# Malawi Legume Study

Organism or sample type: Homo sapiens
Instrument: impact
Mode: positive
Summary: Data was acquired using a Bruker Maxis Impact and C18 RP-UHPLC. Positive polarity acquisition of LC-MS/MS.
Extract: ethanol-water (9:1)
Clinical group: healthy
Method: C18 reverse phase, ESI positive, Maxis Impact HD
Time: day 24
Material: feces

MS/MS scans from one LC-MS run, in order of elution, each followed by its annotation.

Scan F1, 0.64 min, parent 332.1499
105.0327 11 C7H5O+ benzoyl
123.0541 4
136.0591 3
149.0592 100 C9H9O2+ (piece *CCOC(=O)c1ccccc1)
150.0612 12
-> Diethylene glycol dibenzoate, O=C(OCCOCCOC(=O)c1ccccc1)c1ccccc1; C18H18O5, [M+NH4]+. No standard was run.
Structure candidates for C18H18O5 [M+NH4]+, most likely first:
Diethylene glycol dibenzoate, O=C(OCCOCCOC(=O)c1ccccc1)c1ccccc1 (96%)
something else (4%)

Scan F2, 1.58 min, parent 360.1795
105.0328 4
149.0601 10 C9H9O2+
163.0749 100 C10H11O2+
164.0778 15
176.9182 5
189.1284 6 C13H17O+
210.0418 9
307.1638 4
337.7346 5
356.9095 4
-> Composition C20H26NO5+; not identified further.

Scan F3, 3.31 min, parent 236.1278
120.0813 100 C8H10N+
149.0542 17
164.0777 13
166.0852 68 C9H12NO2+ (loss of C4H6O)
190.1233 30 C12H16NO+ (loss of CH2O2)
192.1110 11
209.0703 9
216.0639 12
218.1650 9
227.1745 18
-> Likely formula C13H17NO3 ([M+H]+, ion C13H18NO3+).
Structure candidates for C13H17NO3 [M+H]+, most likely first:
Phe-C4:0, CCCC(=O)NC(Cc1ccccc1)C(=O)O (13%)
2-(2-methylpropanoylamino)-3-phenylpropanoic acid, CC(C)C(=O)NC(Cc1ccccc1)C(=O)O (8%)
something else (79%)

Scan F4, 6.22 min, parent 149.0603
77.0406 4
88.0366 3
105.0337 38 C7H5O+ (loss of C2H4O)
105.0754 7
132.0839 5
149.0607 100 C9H9O2+ precursor
-> Likely formula C9H8O2 ([M+H]+, ion C9H9O2+).
Structure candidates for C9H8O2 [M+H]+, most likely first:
Cinnamic acid, O=C(O)C=Cc1ccccc1 (48%)
Vinyl benzoate, C=COC(=O)c1ccccc1 (13%)
something else (39%)
